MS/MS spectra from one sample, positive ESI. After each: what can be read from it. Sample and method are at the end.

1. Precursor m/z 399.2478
83.0851|0.272 "C6H11+"
91.8640|0.026
98.9836|0.142 "H4O4P+"
101.0955|0.337 "C6H13O+ from *CCOCCCC"
124.9370|0.038
124.9990|0.058 "C2H6O4P+"
143.0095|0.168 "C2H8O5P+"
199.0717|1.000 "C6H16O5P+"
218.9774|0.061
225.0867|0.028
243.0974|0.043 "C8H20O6P+"
299.1602|0.443 "C12H28O6P+ from *OP(=O)(OCCOCCCC)OCCOCCCC"
331.1022|0.200
357.1451|0.053
358.1037|0.030
358.1481|0.559
399.2489|0.077 "C18H40O7P+ precursor"
Interpretation: [M+H]+ of C18H39O7P: Tri(butoxyethyl)phosphate, CCCCOCCOP(=O)(OCCOCCCC)OCCOCCCC. Likely class: Organic phosphoric acids and derivatives. Retention time: 12.4 min.
Candidates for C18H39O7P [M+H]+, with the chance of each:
  Tri(butoxyethyl)phosphate, CCCCOCCOP(=O)(OCCOCCCC)OCCOCCCC, p=0.91
  other, p=0.09

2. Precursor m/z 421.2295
80.9477|0.019
81.0696|0.010
83.0853|0.011
85.1006|0.013
90.9760|0.039
95.0850|0.015 "C7H11+"
109.1007|0.022 "C8H13+"
121.1003|0.007
123.1164|0.012
141.0878|0.018 "C6H14NaO2+"
142.9379|0.011
146.9808|0.347 "C2H5NaO4P+"
158.9632|0.015
164.9916|0.008
203.0432|0.063 "C6H13NaO4P+"
216.9226|0.018
221.0536|0.118 "C6H15NaO5P+"
226.9510|0.016
252.8251|0.007
321.1416|0.309 "C12H27NaO6P+"
353.1335|0.008
421.2310|1.000 "C18H39NaO7P+ precursor"
Interpretation: Ion C18H39NaO7P+, likely [M+Na]+ of C18H39O7P; structure open. Retention time: 12.5 min.
Candidates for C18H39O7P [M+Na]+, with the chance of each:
  Tri(butoxyethyl)phosphate, CCCCOCCOP(=O)(OCCOCCCC)OCCOCCCC, p=0.17
  other, p=0.83

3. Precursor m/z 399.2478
83.0851|0.269 "C6H11+"
98.9836|0.173 "H4O4P+"
101.0955|0.394 "C6H13O+ from *CCOCCCC"
124.9369|0.029
124.9990|0.072 "C2H6O4P+"
142.1220|0.029
143.0096|0.159 "C2H8O5P+"
199.0716|1.000 "C6H16O5P+"
218.9784|0.060
225.0873|0.032
243.0973|0.021
299.1599|0.388 "C12H28O6P+ from *OP(=O)(OCCOCCCC)OCCOCCCC"
331.1021|0.216
357.1458|0.067
358.1480|0.474
399.2491|0.059 "C18H40O7P+ precursor"
Interpretation: [M+H]+ of C18H39O7P: Tri(butoxyethyl)phosphate, CCCCOCCOP(=O)(OCCOCCCC)OCCOCCCC. Retention time: 12.5 min.
Candidates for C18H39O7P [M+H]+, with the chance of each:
  Tri(butoxyethyl)phosphate, CCCCOCCOP(=O)(OCCOCCCC)OCCOCCCC, p=0.92
  other, p=0.08

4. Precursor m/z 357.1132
83.0854|0.024
117.0536|0.030
159.0641|0.233 "C7H11O4+"
209.0775|0.023
237.0715|0.115 "C10H14NaO5+"
275.1107|0.042 "C12H19O7+ (C2H3NaO2 lost)"
297.0924|1.000 "C12H18NaO7+ (C2H4O2 lost)"
297.1621|0.026
316.1011|0.097
327.1758|0.152
357.1124|0.717 "C14H22NaO9+ precursor"
Interpretation: Ion C14H22NaO9+, likely [M+Na]+ of C14H22O9; structure open. Retention time: 12.6 min.
Candidates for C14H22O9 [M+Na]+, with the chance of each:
  [2-acetyloxy-3-(2,3-diacetyloxypropoxy)propyl] acetate, CC(=O)OCC(COCC(COC(C)=O)OC(C)=O)OC(C)=O, p=0.37
  CC(=O)OCC(COC(C)=O)OC(COC(C)=O)COC(C)=O, p=0.12
  CC(=O)OCC(COC(C)=O)OCC(COC(C)=O)OC(C)=O, p=0.09
  CC(=O)OC(OC(C)=O)C(C)OC(C)C(OC(C)=O)OC(C)=O, p=0.03
  other, p=0.39

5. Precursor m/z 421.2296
80.9474|0.033
81.0692|0.014 "C6H9+"
83.0853|0.011
85.0642|0.008
85.1006|0.008
90.9760|0.045
95.0851|0.014 "C7H11+"
107.0848|0.009
109.1004|0.011
111.1163|0.007
123.1161|0.009
135.1160|0.007
141.0880|0.018 "C6H14NaO2+"
146.9807|0.304 "C2H5NaO4P+"
158.9633|0.034
203.0428|0.048 "C6H13NaO4P+"
216.9213|0.031
221.0538|0.088 "C6H15NaO5P+"
226.9508|0.024
265.0327|0.006
321.1414|0.274 "C12H27NaO6P+"
421.2310|1.000 "C18H39NaO7P+ precursor"
Interpretation: Ion C18H39NaO7P+, likely [M+Na]+ of C18H39O7P; structure open. Retention time: 12.6 min.
Candidates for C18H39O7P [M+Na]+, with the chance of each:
  Tri(butoxyethyl)phosphate, CCCCOCCOP(=O)(OCCOCCCC)OCCOCCCC, p=0.17
  other, p=0.83

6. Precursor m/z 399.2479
83.0851|0.259 "C6H11+"
98.9835|0.205 "H4O4P+"
101.0954|0.365 "C6H13O+ from *CCOCCCC"
124.9365|0.035
124.9988|0.038
142.1221|0.024
143.0096|0.126 "C2H8O5P+"
199.0715|1.000 "C6H16O5P+"
218.9785|0.061
243.0988|0.031
299.1599|0.385 "C12H28O6P+ from *OP(=O)(OCCOCCCC)OCCOCCCC"
331.1017|0.246
357.1447|0.091
358.1480|0.568
381.3105|0.024
399.2514|0.057 "C18H40O7P+ precursor"
Interpretation: [M+H]+ of C18H39O7P: Tri(butoxyethyl)phosphate, CCCCOCCOP(=O)(OCCOCCCC)OCCOCCCC. Retention time: 12.6 min.
Candidates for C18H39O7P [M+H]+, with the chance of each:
  Tri(butoxyethyl)phosphate, CCCCOCCOP(=O)(OCCOCCCC)OCCOCCCC, p=0.91
  other, p=0.09

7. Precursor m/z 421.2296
80.9473|0.043
81.0695|0.012
83.0851|0.011
85.0644|0.007
90.9761|0.053
95.0851|0.020 "C7H11+"
97.1007|0.011
109.1005|0.015 "C8H13+"
123.1165|0.013 "C9H15+"
141.0878|0.014 "C6H14NaO2+"
146.9808|0.308 "C2H5NaO4P+"
158.9636|0.024
188.0070|0.008
203.0427|0.057 "C6H13NaO4P+"
216.9214|0.041
221.0537|0.109 "C6H15NaO5P+"
226.9508|0.020
321.1415|0.320 "C12H27NaO6P+"
321.1798|0.011
377.2054|0.007
421.2307|1.000 "C18H39NaO7P+ precursor"
Interpretation: Ion C18H39NaO7P+, likely [M+Na]+ of C18H39O7P; structure open. Retention time: 12.7 min.
Candidates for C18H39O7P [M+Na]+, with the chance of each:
  Tri(butoxyethyl)phosphate, CCCCOCCOP(=O)(OCCOCCCC)OCCOCCCC, p=0.17
  other, p=0.83

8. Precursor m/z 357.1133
91.8661|0.020
117.0537|0.030
159.0642|0.270 "C7H11O4+"
237.0716|0.077 "C10H14NaO5+"
275.1105|0.036
297.0925|1.000 "C12H18NaO7+ (C2H4O2 lost)"
316.1028|0.045
327.1755|0.110
357.1107|0.574 "C14H22NaO9+ precursor"
Interpretation: Ion C14H22NaO9+, likely [M+Na]+ of C14H22O9; structure open. Retention time: 12.8 min.
Candidates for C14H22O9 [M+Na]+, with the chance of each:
  [2-acetyloxy-3-(2,3-diacetyloxypropoxy)propyl] acetate, CC(=O)OCC(COCC(COC(C)=O)OC(C)=O)OC(C)=O, p=0.37
  CC(=O)OCC(COC(C)=O)OC(COC(C)=O)COC(C)=O, p=0.12
  CC(=O)OCC(COC(C)=O)OCC(COC(C)=O)OC(C)=O, p=0.09
  CC(=O)OC(OC(C)=O)C(C)OC(C)C(OC(C)=O)OC(C)=O, p=0.03
  other, p=0.39

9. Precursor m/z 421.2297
80.9475|0.036
81.0696|0.017 "C6H9+"
83.0851|0.016 "C6H11+"
85.1008|0.012
90.9761|0.055
95.0850|0.020 "C7H11+"
97.1007|0.011
109.1008|0.017 "C8H13+"
111.1162|0.011
120.9657|0.008
123.1161|0.010
141.0880|0.019 "C6H14NaO2+"
146.9807|0.312 "C2H5NaO4P+"
158.9636|0.022
176.2080|0.008
203.0430|0.058 "C6H13NaO4P+"
216.9219|0.035
221.0533|0.102 "C6H15NaO5P+"
226.9508|0.025
307.0349|0.007
321.1414|0.288 "C12H27NaO6P+"
421.2310|1.000 "C18H39NaO7P+ precursor"
Interpretation: Ion C18H39NaO7P+, likely [M+Na]+ of C18H39O7P; structure open. Retention time: 12.9 min.
Candidates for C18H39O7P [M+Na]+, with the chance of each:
  Tri(butoxyethyl)phosphate, CCCCOCCOP(=O)(OCCOCCCC)OCCOCCCC, p=0.17
  other, p=0.83

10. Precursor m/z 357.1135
117.0540|0.021
159.0641|0.247 "C7H11O4+"
237.0722|0.107 "C10H14NaO5+"
275.1126|0.033
297.0924|1.000 "C12H18NaO7+ (C2H4O2 lost)"
316.1029|0.027
327.1759|0.088
357.1133|0.360 "C14H22NaO9+ precursor"
Interpretation: Ion C14H22NaO9+, likely [M+Na]+ of C14H22O9; structure open. Retention time: 12.9 min.
Candidates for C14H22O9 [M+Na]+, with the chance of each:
  [2-acetyloxy-3-(2,3-diacetyloxypropoxy)propyl] acetate, CC(=O)OCC(COCC(COC(C)=O)OC(C)=O)OC(C)=O, p=0.37
  CC(=O)OCC(COC(C)=O)OC(COC(C)=O)COC(C)=O, p=0.12
  CC(=O)OCC(COC(C)=O)OCC(COC(C)=O)OC(C)=O, p=0.09
  CC(=O)OC(OC(C)=O)C(C)OC(C)C(OC(C)=O)OC(C)=O, p=0.03
  other, p=0.39

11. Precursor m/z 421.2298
80.9476|0.050
81.0696|0.018 "C6H9+"
83.0852|0.021 "C6H11+"
87.0915|0.010
90.9759|0.065
95.0848|0.015 "C7H11+"
97.1007|0.019 "C7H13+"
99.0434|0.011
109.1007|0.021 "C8H13+"
120.9659|0.013
125.0956|0.012 "C8H13O+"
141.0880|0.019 "C6H14NaO2+"
146.9808|0.294 "C2H5NaO4P+"
147.1165|0.010
149.0227|0.010
158.9636|0.036
203.0428|0.049 "C6H13NaO4P+"
216.9221|0.036
221.0540|0.103 "C6H15NaO5P+"
226.9516|0.023
321.1417|0.270 "C12H27NaO6P+"
421.2319|1.000 "C18H39NaO7P+ precursor"
Interpretation: Ion C18H39NaO7P+, likely [M+Na]+ of C18H39O7P; structure open. Retention time: 13.0 min.
Candidates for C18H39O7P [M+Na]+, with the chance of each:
  Tri(butoxyethyl)phosphate, CCCCOCCOP(=O)(OCCOCCCC)OCCOCCCC, p=0.17
  other, p=0.83

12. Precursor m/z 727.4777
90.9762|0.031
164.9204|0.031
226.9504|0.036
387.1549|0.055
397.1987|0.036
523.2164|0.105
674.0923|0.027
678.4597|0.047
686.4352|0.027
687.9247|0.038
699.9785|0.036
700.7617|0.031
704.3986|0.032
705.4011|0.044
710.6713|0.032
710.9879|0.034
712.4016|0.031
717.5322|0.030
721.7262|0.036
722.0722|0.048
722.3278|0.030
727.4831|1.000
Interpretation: Not annotated. Retention time: 13.1 min.

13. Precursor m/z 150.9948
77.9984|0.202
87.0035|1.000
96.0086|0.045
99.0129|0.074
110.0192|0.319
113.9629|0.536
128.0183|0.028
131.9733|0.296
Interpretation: Unassigned. Retention time: 13.2 min.

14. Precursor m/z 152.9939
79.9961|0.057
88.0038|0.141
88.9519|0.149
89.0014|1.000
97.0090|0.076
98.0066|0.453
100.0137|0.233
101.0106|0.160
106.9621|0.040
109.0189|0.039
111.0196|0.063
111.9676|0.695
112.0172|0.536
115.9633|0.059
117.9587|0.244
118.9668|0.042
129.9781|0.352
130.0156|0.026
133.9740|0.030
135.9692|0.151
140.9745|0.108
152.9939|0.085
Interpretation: No annotation. Retention time: 13.2 min.

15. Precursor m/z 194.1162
82.9328|0.017
88.9518|0.010
107.0484|0.038 "C7H7O+ (C4H9NO lost)"
107.9593|0.027
108.9604|0.095
111.9677|0.126
118.9537|0.019
129.9782|0.081
130.0160|0.013
135.0432|0.485 "C8H7O2+ (C3H9N lost)"
141.9695|0.072
142.9773|0.038
152.9501|0.026
152.9940|0.013
153.0266|0.012
156.9565|0.013
170.9600|0.014
170.9720|0.102
171.0376|0.011
194.1163|1.000 "C11H16NO2+ precursor"
Interpretation: Ion formula C11H16NO2+; adduct and structure open. Retention time: 13.5 min.
Candidates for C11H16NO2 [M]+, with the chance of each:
  (4-carboxyphenyl)methyl-trimethylazanium, C[N+](C)(C)Cc1ccc(C(=O)O)cc1, p=0.30
  other, p=0.70

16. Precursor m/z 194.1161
82.9327|0.014
107.0488|0.035 "C7H7O+ (C4H9NO lost)"
107.9593|0.021
108.9605|0.082
111.9675|0.037
118.9534|0.016
129.9777|0.025
135.0432|0.510 "C8H7O2+ (C3H9N lost)"
141.9697|0.060
142.9775|0.053
147.9559|0.015
147.9661|0.010
149.0587|0.011
152.9497|0.012
156.9563|0.015
170.9722|0.131
194.1163|1.000 "C11H16NO2+ precursor"
Interpretation: Ion formula C11H16NO2+; adduct and structure open. Retention time: 13.8 min.
Candidates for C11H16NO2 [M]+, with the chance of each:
  (4-carboxyphenyl)methyl-trimethylazanium, C[N+](C)(C)Cc1ccc(C(=O)O)cc1, p=0.30
  other, p=0.70

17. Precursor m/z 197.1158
81.0696|0.045 "C6H9+"
91.0534|0.033 "C7H7+"
93.0695|0.093 "C7H9+"
95.0485|0.066 "C6H7O+"
95.0851|0.048 "C7H11+"
105.0691|0.070 "C8H9+ (C3H8O3 lost)"
107.0848|0.368 "C8H11+ (C3H6O3 lost)"
109.1005|0.069 "C8H13+ (C3H4O3 lost)"
113.9630|0.066
119.0848|0.056 "C9H11+ (C2H6O3 lost)"
121.0640|0.046 "C8H9O+ (C3H8O2 lost)"
127.9786|0.037
131.9732|0.051
133.1003|0.331 "C10H13+ (CH2O2 + H2O lost)"
135.1159|0.494 "C10H15+ (CH2O3 lost)"
137.0950|0.072 "C9H13O+ (C2H4O2 lost)"
141.0536|0.039
151.1109|0.065 "C10H15O+ (CH2O2 lost)"
155.1058|0.044
161.0951|0.263 "C11H13O+ (2 H2O lost)"
179.1055|0.995 "C11H15O2+ (H2O lost)"
197.1157|1.000 "C11H17O3+ precursor"
Interpretation: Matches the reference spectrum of Loliolide. Formula C11H16O3, ion [M+H]+, structure O=C1C=C2C(C)(C)CC(O)CC2(C)O1. Retention time: 13.9 min.

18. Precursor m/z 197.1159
91.0535|0.064 "C7H7+"
93.0694|0.090 "C7H9+"
95.0485|0.052 "C6H7O+"
95.0848|0.039 "C7H11+"
105.0692|0.066 "C8H9+ (C3H8O3 lost)"
107.0849|0.367 "C8H11+ (C3H6O3 lost)"
109.1004|0.065 "C8H13+ (C3H4O3 lost)"
113.9629|0.076
119.0848|0.039 "C9H11+ (C2H6O3 lost)"
121.0639|0.046 "C8H9O+ (C3H8O2 lost)"
127.9785|0.041
131.9733|0.058
133.1004|0.354 "C10H13+ (CH2O2 + H2O lost)"
135.1160|0.511 "C10H15+ (CH2O3 lost)"
137.0951|0.065 "C9H13O+ (C2H4O2 lost)"
141.0539|0.041
151.1106|0.062 "C10H15O+ (CH2O2 lost)"
155.9729|0.040
161.0954|0.306 "C11H13O+ (2 H2O lost)"
173.9826|0.053
179.1057|1.000 "C11H15O2+ (H2O lost)"
197.1157|0.998 "C11H17O3+ precursor"
Interpretation: Neutral formula C11H16O3 ([M+H]+); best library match Loliolide, SMILES OC1CC(C)(C)C2=CC(=O)OC2(C)C1. Retention time: 14.0 min.

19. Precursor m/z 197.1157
91.0538|0.053 "C7H7+"
93.0693|0.087 "C7H9+"
95.0484|0.049 "C6H7O+"
95.0848|0.045 "C7H11+"
105.0695|0.083 "C8H9+ (C3H8O3 lost)"
107.0849|0.382 "C8H11+ (C3H6O3 lost)"
109.1003|0.069 "C8H13+ (C3H4O3 lost)"
113.9630|0.033
119.0845|0.064 "C9H11+ (C2H6O3 lost)"
121.0640|0.050 "C8H9O+ (C3H8O2 lost)"
127.9787|0.035
131.9730|0.050
133.1004|0.347 "C10H13+ (CH2O2 + H2O lost)"
135.1159|0.539 "C10H15+ (CH2O3 lost)"
137.0579|0.027 "C8H9O2+ (C3H8O lost)"
137.0950|0.059 "C9H13O+ (C2H4O2 lost)"
151.1105|0.058 "C10H15O+ (CH2O2 lost)"
155.9731|0.028
161.0951|0.279 "C11H13O+ (2 H2O lost)"
173.9834|0.032
179.1055|1.000 "C11H15O2+ (H2O lost)"
197.1157|0.996 "C11H17O3+ precursor"
Interpretation: Loliolide, C11H16O3, [M+H]+, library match (level 2). SMILES CC1(C)CC(O)CC2(C)OC(=O)C=C12. Retention time: 14.2 min.

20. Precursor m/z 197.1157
81.0695|0.037 "C6H9+"
91.0535|0.038 "C7H7+"
93.0692|0.082 "C7H9+"
95.0482|0.046 "C6H7O+"
95.0848|0.048 "C7H11+"
105.0690|0.070 "C8H9+ (C3H8O3 lost)"
107.0849|0.337 "C8H11+ (C3H6O3 lost)"
109.0639|0.039 "C7H9O+ (C4H8O2 lost)"
109.1002|0.047 "C8H13+ (C3H4O3 lost)"
113.9626|0.062
114.9652|0.032
119.0846|0.032 "C9H11+ (C2H6O3 lost)"
121.0639|0.050 "C8H9O+ (C3H8O2 lost)"
131.9728|0.047
133.1002|0.294 "C10H13+ (CH2O2 + H2O lost)"
135.1159|0.559 "C10H15+ (CH2O3 lost)"
137.0588|0.029 "C8H9O2+ (C3H8O lost)"
137.0950|0.047 "C9H13O+ (C2H4O2 lost)"
151.1104|0.057 "C10H15O+ (CH2O2 lost)"
161.0949|0.255 "C11H13O+ (2 H2O lost)"
179.1055|0.932 "C11H15O2+ (H2O lost)"
197.1155|1.000 "C11H17O3+ precursor"
Interpretation: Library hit: Loliolide; C11H16O3; [M+H]+; CC1(C)CC(O)CC2(C)OC(=O)C=C12. Retention time: 14.4 min.

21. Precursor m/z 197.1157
81.0694|0.030 "C6H9+"
93.0693|0.111 "C7H9+"
95.0484|0.059 "C6H7O+"
95.0846|0.048 "C7H11+"
105.0691|0.056 "C8H9+ (C3H8O3 lost)"
107.0848|0.301 "C8H11+ (C3H6O3 lost)"
109.1003|0.053 "C8H13+ (C3H4O3 lost)"
113.9628|0.070
119.0846|0.048 "C9H11+ (C2H6O3 lost)"
121.0639|0.032 "C8H9O+ (C3H8O2 lost)"
131.9733|0.050
133.1003|0.325 "C10H13+ (CH2O2 + H2O lost)"
135.1159|0.545 "C10H15+ (CH2O3 lost)"
137.0590|0.033 "C8H9O2+ (C3H8O lost)"
137.0951|0.068 "C9H13O+ (C2H4O2 lost)"
141.0535|0.035
150.9603|0.038
151.1110|0.038 "C10H15O+ (CH2O2 lost)"
161.0951|0.284 "C11H13O+ (2 H2O lost)"
173.9765|0.034
179.1054|1.000 "C11H15O2+ (H2O lost)"
197.1156|0.910 "C11H17O3+ precursor"
Interpretation: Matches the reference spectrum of Loliolide. Formula C11H16O3, ion [M+H]+, structure CC1(C)CC(O)CC2(C)OC(=O)C=C12. Retention time: 14.7 min.

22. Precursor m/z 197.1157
81.0695|0.040 "C6H9+"
91.0537|0.052 "C7H7+"
93.0693|0.083 "C7H9+"
95.0484|0.066 "C6H7O+"
105.0692|0.066 "C8H9+ (C3H8O3 lost)"
107.0847|0.275 "C8H11+ (C3H6O3 lost)"
109.0637|0.034 "C7H9O+ (C4H8O2 lost)"
109.1003|0.070 "C8H13+ (C3H4O3 lost)"
113.9627|0.073
114.9651|0.032
119.0849|0.050 "C9H11+ (C2H6O3 lost)"
121.0638|0.038 "C8H9O+ (C3H8O2 lost)"
131.9733|0.048
132.9747|0.039
133.1002|0.359 "C10H13+ (CH2O2 + H2O lost)"
135.1159|0.483 "C10H15+ (CH2O3 lost)"
137.0952|0.057 "C9H13O+ (C2H4O2 lost)"
151.1104|0.066 "C10H15O+ (CH2O2 lost)"
155.1059|0.032
161.0952|0.269 "C11H13O+ (2 H2O lost)"
179.1054|1.000 "C11H15O2+ (H2O lost)"
197.1155|0.988 "C11H17O3+ precursor"
Interpretation: [M+H]+ of Loliolide (C11H16O3); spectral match. CC1(C)CC(O)CC2(C)OC(=O)C=C12. Retention time: 14.9 min.

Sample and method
Source given for the study: environmental samples
Instrument: Q Exactive
Study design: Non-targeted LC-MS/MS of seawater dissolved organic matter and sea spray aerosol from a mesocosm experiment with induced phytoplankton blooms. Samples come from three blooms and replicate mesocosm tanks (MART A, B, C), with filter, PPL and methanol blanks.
Material: sea spray aerosol
Bloom: 2
Time: time point A
Setting: BEAST 2018 mesocosm experiment
Study: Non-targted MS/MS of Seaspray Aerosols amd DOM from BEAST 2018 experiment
Tags: DOM, Seaspray, Aerosol
Accession: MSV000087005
